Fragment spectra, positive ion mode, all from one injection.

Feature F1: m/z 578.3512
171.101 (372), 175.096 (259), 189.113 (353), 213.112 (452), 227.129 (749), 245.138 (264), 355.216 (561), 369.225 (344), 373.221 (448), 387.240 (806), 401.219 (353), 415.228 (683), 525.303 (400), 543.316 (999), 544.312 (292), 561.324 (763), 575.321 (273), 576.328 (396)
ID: The ion is C28H52NO11+. Confidence 0.93. tR 4.9 min.
Annotated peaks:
- 171.101 = C9H15O3+
- 175.096 = C8H15O4+
- 189.113 = C9H17O4+
- 213.112 = C11H17O4+
- 227.129 = C12H19O4+
- 245.138 = C12H21O5+
- 355.216 = C19H31O6+
- 369.225 = C20H33O6+
- 373.221 = C19H33O7+
- 387.240 = C20H35O7+
- 401.219 = C20H33O8+
- 415.228 = C21H35O8+
- 525.303 = C28H45O9+ (loss of 2 H2O + NH3)
- 543.316 = C28H47O10+ (loss of H2O + NH3)
- 544.312 = C27H46NO10+ (loss of CH6O)
- 561.324 = C28H49O11+ (loss of NH3)

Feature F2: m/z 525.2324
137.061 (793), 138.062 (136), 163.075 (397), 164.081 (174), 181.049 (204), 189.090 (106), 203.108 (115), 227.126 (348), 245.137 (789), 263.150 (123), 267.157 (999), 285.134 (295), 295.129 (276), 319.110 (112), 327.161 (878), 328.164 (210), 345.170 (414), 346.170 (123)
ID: Ion C26H37O11+, likely [M+H]+ of C26H36O11; structure open. Confidence 0.94. tR 3.0 min.
Candidates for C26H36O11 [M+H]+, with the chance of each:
- Secoisolariciresinol monoglucoside, COc1cc(CC(CO)C(COC2OC(CO)C(O)C(O)C2O)Cc2ccc(O)c(OC)c2)ccc1O, p=0.27
- not listed, p=0.73
Annotated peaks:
- 137.061 = C8H9O2+
- 163.075 = C10H11O2+
- 181.049 = C9H9O4+
- 189.090 = C12H13O2+
- 203.108 = C13H15O2+
- 227.126 = C12H19O4+
- 245.137 = C12H21O5+
- 263.150 = C12H23O6+
- 267.157 = C15H23O4+
- 285.134 = C14H21O6+
- 327.161 = C20H23O4+
- 345.170 = C20H25O5+

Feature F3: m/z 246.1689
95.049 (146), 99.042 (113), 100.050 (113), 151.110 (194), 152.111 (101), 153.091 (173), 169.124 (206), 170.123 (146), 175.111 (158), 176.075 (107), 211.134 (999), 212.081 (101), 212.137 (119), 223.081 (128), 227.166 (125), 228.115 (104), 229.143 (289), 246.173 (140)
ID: The ion is C12H24NO4+. Confidence 0.98. tR 2.3 min.
Annotated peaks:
- 95.049 = C6H7O+
- 99.042 = C5H7O2+
- 151.110 = C10H15O+ (loss of C2H9NO3)
- 153.091 = C9H13O2+ (loss of C3H11NO2)
- 169.124 = C10H17O2+ (loss of C2H7NO2)
- 175.111 = C12H15O+ (loss of H9NO3)
- 211.134 = C12H19O3+ (loss of H2O + NH3)
- 229.143 = C12H21O4+ (loss of NH3)
- 246.173 = precursor

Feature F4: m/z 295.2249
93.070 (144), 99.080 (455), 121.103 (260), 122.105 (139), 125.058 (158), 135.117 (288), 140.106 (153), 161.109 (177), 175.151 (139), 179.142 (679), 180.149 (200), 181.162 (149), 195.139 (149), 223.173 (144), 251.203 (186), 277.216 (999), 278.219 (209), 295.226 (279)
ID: The ion is C18H31O3+. Confidence 0.98. tR 6.0 min.
Annotated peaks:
- 93.070 = C7H9+
- 99.080 = C6H11O+
- 125.058 = C7H9O2+
- 135.117 = C10H15+
- 179.142 = C12H19O+
- 195.139 = C12H19O2+
- 251.203 = C16H27O2+ (loss of C2H4O)
- 277.216 = C18H29O2+ (loss of H2O)
- 295.226 = precursor

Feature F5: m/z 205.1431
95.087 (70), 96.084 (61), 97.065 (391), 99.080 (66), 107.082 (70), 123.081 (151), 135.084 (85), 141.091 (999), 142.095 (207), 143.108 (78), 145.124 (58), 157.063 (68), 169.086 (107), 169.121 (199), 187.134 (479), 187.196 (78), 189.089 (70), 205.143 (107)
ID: Ion C10H21O4+, likely [M+H]+ of C10H20O4; structure open. Confidence 0.90. tR 2.7 min.
Annotated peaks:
- 95.087 = C7H11+
- 97.065 = C6H9O+
- 99.080 = C6H11O+
- 123.081 = C8H11O+ (loss of C2H10O3)
- 141.091 = C8H13O2+ (loss of C2H8O2)
- 143.108 = C8H15O2+ (loss of C2H6O2)
- 145.124 = C8H17O2+ (loss of C2H4O2)
- 169.121 = C10H17O2+ (loss of 2 H2O)
- 187.134 = C10H19O3+ (loss of H2O)
- 205.143 = precursor

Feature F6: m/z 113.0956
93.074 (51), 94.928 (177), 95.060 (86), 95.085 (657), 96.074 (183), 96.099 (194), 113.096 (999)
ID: Ion C7H13O+, likely [M+H]+ of C7H12O; structure open. Confidence 0.95. tR 2.7 min.
Candidates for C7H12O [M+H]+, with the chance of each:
- 2-methylcyclohexanone, CC1CCCCC1=O, p=0.14
- 5-Methyl-5-hexen-2-one, C=C(C)CCC(C)=O, p=0.04
- 1-methyl-2-methylidenecyclopentan-1-ol, C=C1CCCC1(C)O, p=0.04
- not listed, p=0.78
Annotated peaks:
- 95.085 = C7H11+ (loss of H2O)
- 113.096 = precursor

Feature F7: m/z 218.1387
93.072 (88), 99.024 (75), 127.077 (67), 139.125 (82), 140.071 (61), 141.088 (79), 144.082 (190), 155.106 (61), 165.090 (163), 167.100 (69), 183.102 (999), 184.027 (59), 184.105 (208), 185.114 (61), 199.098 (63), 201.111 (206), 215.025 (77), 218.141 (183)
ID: Ion C10H20NO4+, likely [M+NH4]+ of C10H16O4; structure open. Confidence 0.91. tR 1.9 min.
Candidates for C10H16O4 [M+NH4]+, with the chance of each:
- 6,9-dioxo-decanoic acid, CC(=O)CCC(=O)CCCCC(=O)O, p=0.06
- 2-[1-(carboxymethyl)cyclohexyl]acetic acid, O=C(O)CC1(CC(=O)O)CCCCC1, p=0.04
- CC12CCC3(C)C(C)(OOC3(C)O1)O2, p=0.04
- not listed, p=0.86
Annotated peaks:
- 127.077 = C7H11O2+ (loss of C3H9NO2)
- 155.106 = C9H15O2+ (loss of CH5NO2)
- 165.090 = C10H13O2+ (loss of 2 H2O + NH3)
- 183.102 = C10H15O3+ (loss of H2O + NH3)
- 201.111 = C10H17O4+ (loss of NH3)
- 218.141 = precursor

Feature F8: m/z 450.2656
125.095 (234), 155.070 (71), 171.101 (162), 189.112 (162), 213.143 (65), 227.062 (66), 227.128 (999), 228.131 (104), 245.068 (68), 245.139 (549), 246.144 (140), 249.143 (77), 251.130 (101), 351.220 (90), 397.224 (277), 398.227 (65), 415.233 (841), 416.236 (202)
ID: Best ion formula, uncertain: C21H40NO9+. tR 4.3 min.
Annotated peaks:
- 125.095 = C8H13O+
- 155.070 = C8H11O3+
- 171.101 = C9H15O3+
- 189.112 = C9H17O4+
- 227.128 = C12H19O4+
- 245.068 = C10H13O7+
- 245.139 = C12H21O5+
- 351.220 = C20H31O5+ (loss of CH9NO4)
- 397.224 = C21H33O7+ (loss of 2 H2O + NH3)
- 415.233 = C21H35O8+ (loss of H2O + NH3)

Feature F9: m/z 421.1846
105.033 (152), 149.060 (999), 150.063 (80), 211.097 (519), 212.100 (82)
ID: The ion is C22H29O8+. Class: Benzene and substituted derivatives. Confidence 1.00. tR 3.3 min.
Annotated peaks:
- 105.033 = C7H5O+
- 149.060 = C9H9O2+
- 211.097 = C11H15O4+

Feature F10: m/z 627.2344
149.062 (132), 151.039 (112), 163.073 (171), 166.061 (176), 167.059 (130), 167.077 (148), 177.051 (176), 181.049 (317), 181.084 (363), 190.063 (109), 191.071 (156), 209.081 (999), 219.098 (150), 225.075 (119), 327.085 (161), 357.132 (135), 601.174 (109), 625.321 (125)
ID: Formula only (level 4): C33H33F3N2O7, [M+H]+. tR 3.8 min.
Annotated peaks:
- 149.062 = C6H10FO3+
- 167.077 = C6H10F3N2+

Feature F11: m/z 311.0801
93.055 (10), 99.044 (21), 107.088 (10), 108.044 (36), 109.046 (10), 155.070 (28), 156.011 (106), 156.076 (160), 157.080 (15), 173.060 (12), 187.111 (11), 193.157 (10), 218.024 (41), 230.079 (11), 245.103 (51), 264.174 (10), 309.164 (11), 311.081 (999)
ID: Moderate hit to Sulfadimethoxine, N(c1cc(OC)nc(OC)n1)S(=O)(=O)c1ccc(N)cc1; C12H14N4O4S as [M+H]+. The formula is firmer than the structure. The spectrum does not separate it from Sulfadoxine (COc1ncnc(NS(=O)(=O)c2ccc(N)cc2)c1OC). Class: Benzene and substituted derivatives. tR 3.4 min.
Annotated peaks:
- 93.055 = C3H9O3+
- 108.044 = C6H6NO+
- 155.070 = C8H11O3+
- 156.011 = C6H6NO2S+
- 156.076 = C6H10N3O2+
- 218.024 = C6H8N3O4S+ (loss of C6H7N)
- 245.103 = C12H13N4O2+ (loss of H2O2S)
- 311.081 = precursor

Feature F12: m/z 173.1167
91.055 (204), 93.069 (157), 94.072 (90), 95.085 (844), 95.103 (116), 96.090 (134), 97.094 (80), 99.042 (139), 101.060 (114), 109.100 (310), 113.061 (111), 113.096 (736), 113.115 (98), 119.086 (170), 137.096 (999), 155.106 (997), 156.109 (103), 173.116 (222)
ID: Level 3: related to the [M+H]+ ion of gamma-Decalactone, CCCCCCC1CCC(=O)O1, with +O -CH2 (+1.9793 Da). (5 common, 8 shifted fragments) Ion C9H17O3+, neutral C9H16O3. The link is tentative. tR 3.6 min.
Annotated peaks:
- 93.069 = C7H9+ (loss of C2H8O3)
- 95.085 = C7H11+ (loss of C2H6O3)
- 101.060 = C5H9O2+ (loss of C4H8O)
- 109.100 = C8H13+ (loss of CH2O2 + H2O)
- 113.096 = C7H13O+ (loss of C2H4O2)
- 137.096 = C9H13O+ (loss of 2 H2O)
- 155.106 = C9H15O2+ (loss of H2O)
- 173.116 = precursor

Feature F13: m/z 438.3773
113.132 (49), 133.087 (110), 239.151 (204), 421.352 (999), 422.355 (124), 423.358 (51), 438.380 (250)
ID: Ion C23H52NO6+, likely [M+NH4]+ of C23H48O6; structure open. Class: Organooxygen compounds. Confidence 0.93. tR 6.8 min.
Candidates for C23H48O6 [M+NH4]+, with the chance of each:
- 2-[2-[2-[2-(2-tridecoxyethoxy)ethoxy]ethoxy]ethoxy]ethanol, CCCCCCCCCCCCCOCCOCCOCCOCCOCCO, p=0.37
- CCCCCCCCCCC(C)COCCOCCOCCOCCOCCO (in silico), p=0.03
- not listed, p=0.60
Annotated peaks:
- 113.132 = C8H17+
- 239.151 = C10H23O6+
- 421.352 = C23H49O6+ (loss of NH3)
- 438.380 = precursor

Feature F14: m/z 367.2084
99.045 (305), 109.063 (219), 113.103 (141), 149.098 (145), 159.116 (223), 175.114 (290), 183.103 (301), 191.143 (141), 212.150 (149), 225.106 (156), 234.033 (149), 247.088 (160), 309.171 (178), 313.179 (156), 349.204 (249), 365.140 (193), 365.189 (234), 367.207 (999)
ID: No annotation. tR 3.7 min.

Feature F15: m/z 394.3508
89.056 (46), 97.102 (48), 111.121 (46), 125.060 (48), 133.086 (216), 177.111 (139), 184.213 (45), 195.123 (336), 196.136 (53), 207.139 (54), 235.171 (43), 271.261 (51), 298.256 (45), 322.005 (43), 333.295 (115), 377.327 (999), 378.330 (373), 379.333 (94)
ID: Ion C21H48NO5+, likely [M+NH4]+ of C21H44O5; structure open. Class: Organooxygen compounds. Confidence 0.94. tR 6.8 min.
Candidates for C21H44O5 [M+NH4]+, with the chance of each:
- 2-[2-[2-(2-tridecoxyethoxy)ethoxy]ethoxy]ethanol, CCCCCCCCCCCCCOCCOCCOCCOCCO, p=0.24
- 2-[2-[2-[2-(11-methyldodecoxy)ethoxy]ethoxy]ethoxy]ethanol, CC(C)CCCCCCCCCCOCCOCCOCCOCCO, p=0.10
- CCCCCCCCCC(C)CCOCCOCCOCCOCCO (in silico), p=0.03
- not listed, p=0.63
Annotated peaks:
- 97.102 = C7H13+
- 125.060 = C7H9O2+
- 195.123 = C8H19O5+
- 377.327 = C21H45O5+ (loss of NH3)

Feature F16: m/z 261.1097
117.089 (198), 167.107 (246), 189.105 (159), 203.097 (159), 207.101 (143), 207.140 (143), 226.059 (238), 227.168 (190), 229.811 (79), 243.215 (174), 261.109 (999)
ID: Unknown. tR 5.6 min.

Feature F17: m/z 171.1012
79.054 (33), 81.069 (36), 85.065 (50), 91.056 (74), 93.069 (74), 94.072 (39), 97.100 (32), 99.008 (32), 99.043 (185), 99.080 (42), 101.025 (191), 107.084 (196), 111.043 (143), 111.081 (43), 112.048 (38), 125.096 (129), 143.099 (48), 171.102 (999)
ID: The ion is C9H15O3+. Confidence 1.00. tR 4.0 min.
Annotated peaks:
- 79.054 = C6H7+ (loss of C3H8O3)
- 81.069 = C6H9+ (loss of C3H6O3)
- 85.065 = C5H9O+ (loss of C4H6O2)
- 91.056 = C7H7+ (loss of C2H8O3)
- 93.069 = C7H9+ (loss of C2H6O3)
- 97.100 = C7H13+ (loss of C2H2O3)
- 99.008 = C4H3O3+ (loss of C5H12)
- 99.043 = C5H7O2+ (loss of C4H8O)
- 99.080 = C6H11O+ (loss of C3H4O2)
- 101.025 = C4H5O3+ (loss of C5H10)
- 107.084 = C8H11+ (loss of CH2O2 + H2O)
- 111.043 = C6H7O2+ (loss of C3H8O)
- 111.081 = C7H11O+ (loss of C2H4O2)
- 125.096 = C8H13O+ (loss of CH2O2)
- 171.102 = precursor

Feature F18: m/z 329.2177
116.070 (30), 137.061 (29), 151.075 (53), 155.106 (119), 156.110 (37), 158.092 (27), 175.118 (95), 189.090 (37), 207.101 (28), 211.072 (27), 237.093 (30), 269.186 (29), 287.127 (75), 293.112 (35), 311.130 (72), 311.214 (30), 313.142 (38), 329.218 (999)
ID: Ion C15H29N4O4+, likely [M+H]+ of C15H28N4O4; structure open. Class: Carboxylic acids and derivatives. Confidence 0.94. tR 2.9 min.
Annotated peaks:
- 116.070 = C5H10NO2+
- 137.061 = C8H9O2+
- 151.075 = C9H11O2+
- 155.106 = C9H15O2+
- 158.092 = C6H12N3O2+
- 175.118 = C6H15N4O2+
- 189.090 = C12H13O2+
- 207.101 = C12H15O3+
- 269.186 = C14H25N2O3+ (loss of CH4N2O)
- 329.218 = precursor

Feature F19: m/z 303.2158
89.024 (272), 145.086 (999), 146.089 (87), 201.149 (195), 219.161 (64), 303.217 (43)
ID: Ion C16H31O5+, likely [M+H]+ of C16H30O5; structure open. Confidence 0.97. tR 6.7 min.
Candidates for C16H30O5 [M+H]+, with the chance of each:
- dibutyl 2-butoxybutanedioate, CCCCOC(=O)CC(OCCCC)C(=O)OCCCC, p=0.50
- bis(2-methylpropyl) 2-(2-methylpropoxy)butanedioate, CC(C)COC(=O)CC(OCC(C)C)C(=O)OCC(C)C, p=0.15
- not listed, p=0.35
Annotated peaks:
- 89.024 = C3H5O3+
- 145.086 = C7H13O3+
- 201.149 = C11H21O3+
- 219.161 = C11H23O4+ (loss of C5H8O)
- 303.217 = precursor

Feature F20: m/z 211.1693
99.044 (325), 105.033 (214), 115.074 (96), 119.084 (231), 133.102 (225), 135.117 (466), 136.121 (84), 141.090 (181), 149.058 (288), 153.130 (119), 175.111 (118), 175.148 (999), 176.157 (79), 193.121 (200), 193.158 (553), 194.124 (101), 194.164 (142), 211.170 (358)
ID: The ion is C13H23O2+. Confidence 0.99. tR 3.9 min.
Annotated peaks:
- 99.044 = C5H7O2+
- 115.074 = C6H11O2+ (loss of C7H12)
- 133.102 = C10H13+ (loss of C3H10O2)
- 135.117 = C10H15+ (loss of C3H8O2)
- 141.090 = C8H13O2+ (loss of C5H10)
- 175.148 = C13H19+ (loss of 2 H2O)
- 193.158 = C13H21O+ (loss of H2O)
- 211.170 = precursor

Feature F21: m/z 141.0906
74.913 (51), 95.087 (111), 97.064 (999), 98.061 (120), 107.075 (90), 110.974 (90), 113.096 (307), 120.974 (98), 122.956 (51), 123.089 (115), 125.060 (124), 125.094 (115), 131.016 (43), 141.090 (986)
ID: The ion is C8H13O2+. Confidence 0.90. tR 1.6 min.
Annotated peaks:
- 95.087 = C7H11+ (loss of CH2O2)
- 97.064 = C6H9O+ (loss of C2H4O)
- 113.096 = C7H13O+ (loss of CO)
- 125.060 = C7H9O2+ (loss of CH4)
- 141.090 = precursor

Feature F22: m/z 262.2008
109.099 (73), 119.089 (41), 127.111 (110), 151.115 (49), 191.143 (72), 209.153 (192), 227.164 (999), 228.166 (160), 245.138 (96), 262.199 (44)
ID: Ion C13H28NO4+, likely [M+NH4]+ of C13H24O4; structure open. Confidence 0.96. tR 2.9 min.
Annotated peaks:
- 109.099 = C8H13+
- 127.111 = C8H15O+
- 191.143 = C13H19O+ (loss of H9NO3)
- 209.153 = C13H21O2+ (loss of 2 H2O + NH3)
- 227.164 = C13H23O3+ (loss of H2O + NH3)
- 262.199 = precursor

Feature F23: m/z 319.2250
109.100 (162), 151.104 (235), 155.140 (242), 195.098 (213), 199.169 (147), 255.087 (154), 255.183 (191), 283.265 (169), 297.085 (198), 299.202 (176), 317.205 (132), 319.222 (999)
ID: Not annotated. tR 6.4 min.

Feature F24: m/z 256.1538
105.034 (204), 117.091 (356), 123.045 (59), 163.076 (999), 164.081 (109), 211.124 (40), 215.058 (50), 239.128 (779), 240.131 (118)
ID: Ion C13H22NO4+, likely [M+NH4]+ of C13H18O4; structure open. Class: Benzene and substituted derivatives. Confidence 0.96. tR 4.1 min.
Annotated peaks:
- 105.034 = C7H5O+
- 117.091 = C6H13O2+
- 123.045 = C7H7O2+
- 163.076 = C10H11O2+ (loss of C3H11NO2)
- 239.128 = C13H19O4+ (loss of NH3)

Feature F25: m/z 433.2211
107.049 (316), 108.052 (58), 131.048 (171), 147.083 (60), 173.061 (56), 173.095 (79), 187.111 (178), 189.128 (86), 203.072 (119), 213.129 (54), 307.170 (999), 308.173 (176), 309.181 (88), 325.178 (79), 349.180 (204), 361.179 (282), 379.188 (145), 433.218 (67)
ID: Ion C24H33O7+, likely [M+H]+ of C24H32O7; structure open. Confidence 0.96. tR 3.6 min.
Annotated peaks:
- 107.049 = C7H7O+
- 131.048 = C9H7O+
- 173.061 = C11H9O2+
- 173.095 = C12H13O+
- 187.111 = C13H15O+
- 189.128 = C13H17O+
- 203.072 = C12H11O3+
- 213.129 = C15H17O+
- 307.170 = C21H23O2+
- 325.178 = C21H25O3+
- 349.180 = C23H25O3+ (loss of CH8O4)
- 361.179 = C24H25O3+ (loss of H8O4)
- 379.188 = C24H27O4+ (loss of 3 H2O)
- 433.218 = precursor

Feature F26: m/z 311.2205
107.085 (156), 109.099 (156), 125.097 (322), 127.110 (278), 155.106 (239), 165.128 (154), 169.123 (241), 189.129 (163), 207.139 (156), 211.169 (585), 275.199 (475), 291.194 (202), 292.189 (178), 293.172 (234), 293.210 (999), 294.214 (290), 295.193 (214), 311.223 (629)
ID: Best ion formula, uncertain: C18H31O4+. Confidence 0.85. tR 3.8 min.
Annotated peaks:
- 107.085 = C8H11+
- 125.097 = C8H13O+
- 155.106 = C9H15O2+
- 165.128 = C11H17O+
- 169.123 = C10H17O2+
- 207.139 = C13H19O2+
- 211.169 = C13H23O2+
- 275.199 = C18H27O2+ (loss of 2 H2O)
- 293.210 = C18H29O3+ (loss of H2O)
- 295.193 = C17H27O4+ (loss of CH4)
- 311.223 = precursor

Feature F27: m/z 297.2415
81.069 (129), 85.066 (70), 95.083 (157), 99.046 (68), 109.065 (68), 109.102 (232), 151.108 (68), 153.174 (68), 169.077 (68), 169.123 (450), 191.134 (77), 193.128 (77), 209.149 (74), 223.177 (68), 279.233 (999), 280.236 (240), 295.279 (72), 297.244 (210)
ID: The ion is C18H33O3+. Confidence 0.99. tR 6.3 min.
Annotated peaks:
- 81.069 = C6H9+
- 85.066 = C5H9O+
- 109.065 = C7H9O+
- 109.102 = C8H13+
- 169.123 = C10H17O2+
- 279.233 = C18H31O2+ (loss of H2O)
- 297.244 = precursor

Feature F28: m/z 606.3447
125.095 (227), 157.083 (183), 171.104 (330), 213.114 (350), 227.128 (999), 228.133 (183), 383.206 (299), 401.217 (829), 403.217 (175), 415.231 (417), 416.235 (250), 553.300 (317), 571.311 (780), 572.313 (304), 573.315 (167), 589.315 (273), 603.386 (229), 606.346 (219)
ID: The ion is C29H52NO12+. Confidence 0.98. tR 5.0 min.
Annotated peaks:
- 125.095 = C8H13O+
- 213.114 = C11H17O4+
- 227.128 = C12H19O4+
- 383.206 = C20H31O7+
- 401.217 = C20H33O8+
- 403.217 = C16H35O11+
- 415.231 = C21H35O8+
- 553.300 = C29H45O10+ (loss of 2 H2O + NH3)
- 571.311 = C29H47O11+ (loss of H2O + NH3)
- 589.315 = C29H49O12+ (loss of NH3)
- 606.346 = precursor

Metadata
Mass spectrometer: maXis
Run details: run type: blank; method: reverse phase C18, positive ESI, Maxis Impact II
Project: Lululemon clothes study
